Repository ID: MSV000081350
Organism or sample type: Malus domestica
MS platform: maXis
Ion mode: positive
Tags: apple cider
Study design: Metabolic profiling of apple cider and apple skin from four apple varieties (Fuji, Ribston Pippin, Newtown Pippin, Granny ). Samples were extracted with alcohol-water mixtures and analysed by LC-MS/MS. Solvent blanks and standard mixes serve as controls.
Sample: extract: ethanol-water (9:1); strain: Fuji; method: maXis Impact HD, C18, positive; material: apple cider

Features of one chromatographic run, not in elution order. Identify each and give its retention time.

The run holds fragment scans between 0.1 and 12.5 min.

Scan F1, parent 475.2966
147.1140  6; 251.0458  100 C12H12O4P+; 252.0509  10; 269.0547  4; 307.1096  89 C16H20O4P+ (C12H24 lost); 308.1140  24; 363.1721  90 C20H28O4P+ (C8H16 lost); 364.1761  21; 365.1700  3; 419.2323  7 C24H36O4P+ (C4H8 lost)
-> C28H44O4P+; most likely C28H43O4P as [M+H]+. No structure assigned. Likely class: Organic phosphoric acids and derivatives. Estimated probability 0.90. Elutes at 8.0 min.
Structure candidates for C28H43O4P [M+H]+, most likely first: bis(2,4-ditert-butylphenyl) hydrogen phosphate, CC(C)(C)c1ccc(OP(=O)(O)Oc2ccc(C(C)(C)C)cc2C(C)(C)C)c(C(C)(C)C)c1 30%; bis(2,6-ditert-butylphenyl) hydrogen phosphate, CC(C)(C)c1cccc(C(C)(C)C)c1OP(=O)(O)Oc1c(C(C)(C)C)cccc1C(C)(C)C 7%; CC(C)(C)CC(C)(C)c1ccc(OP(=O)(O)Oc2ccc(C(C)(C)CC(C)(C)C)cc2)cc1 4%; bis(3,5-ditert-butylphenyl) hydrogen phosphate, CC(C)(C)c1cc(OP(=O)(O)Oc2cc(C(C)(C)C)cc(C(C)(C)C)c2)cc(C(C)(C)C)c1 3%; not listed 56%

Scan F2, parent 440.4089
102.0923  7 C5H12NO+; 124.1291  5; 239.0410  7; 281.0545  6; 283.2618  47 C18H35O2+ (C9H19NO lost); 284.2690  13; 300.2865  18 C18H38NO2+ (C9H16O lost); 340.3220  100 C21H42NO2+ (C6H12O lost); 341.3214  25 C25H41+ (C2H13NO3 lost); 440.4076  49 C27H54NO3+ (precursor)
-> C27H54NO3+; most likely C27H53NO3 as [M+H]+. No structure assigned. Estimated probability 0.91. Elutes at 7.3 min.
Structure candidates for C27H53NO3 [M+H]+, most likely first: CCCCCCCCCCCCCCCC(=O)OCCN1C(C)(C)CC(O)CC1(C)C (in silico) 20%; not listed 80%

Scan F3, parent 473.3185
249.0682  24; 250.0711  3; 305.1298  52 C17H22O3P+ (C12H24 lost); 306.1345  12; 361.1926  100 C21H30O3P+ (C8H16 lost); 362.1948  29; 363.1982  2; 417.2570  20 C25H38O3P+ (C4H8 lost); 418.2528  6; 473.3140  3 C29H46O3P+ (precursor)
-> C29H46O3P+; most likely C29H45O3P as [M+H]+. No structure assigned. Likely class: Benzene and substituted derivatives. Estimated probability 0.94. Elutes at 9.3 min.
Structure candidates for C29H45O3P [M+H]+, most likely first: CC(C)(C)c1ccc(OP(C)(=O)Oc2ccc(C(C)(C)C)cc2C(C)(C)C)c(C(C)(C)C)c1 25%; bis(2,4-ditert-butylphenyl) methyl phosphite, COP(Oc1ccc(C(C)(C)C)cc1C(C)(C)C)Oc1ccc(C(C)(C)C)cc1C(C)(C)C 14%; Cc1cc(C(C)(C)C)c(OP(O)Oc2ccc(C(C)(C)C)cc2C(C)(C)C)c(C(C)(C)C)c1 11%; not listed 50%

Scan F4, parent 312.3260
71.0496  3 C4H7O+; 88.0755  27 C4H10NO+; 310.3125  5; 312.3245  100 C20H42NO+ (precursor)
-> C20H42NO+; most likely C20H41NO as [M+H]+. No structure assigned. Estimated probability 0.91. Elutes at 8.9 min.
Structure candidates for C20H41NO [M+H]+, most likely first: N-hexadecylbutanamide, CCCCCCCCCCCCCCCCNC(=O)CCC 45%; N-hexadecyl-2-methylpropanamide, CCCCCCCCCCCCCCCCNC(=O)C(C)C 4%; not listed 51%

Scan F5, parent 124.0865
62.9323  4; 64.9279  3; 82.0664  4; 83.0606  36 C4H7N2+ (C2H3N lost); 84.0568  3; 96.0707  2; 107.0606  15 C6H7N2+ (NH3 lost); 108.0769  2; 122.0973  4; 124.0867  100 C6H10N3+ (precursor)
-> Ion formula C6H10N3+; adduct and structure open. Likely class: Diazines. Estimated probability 1.00. Elutes at 12.1 min.
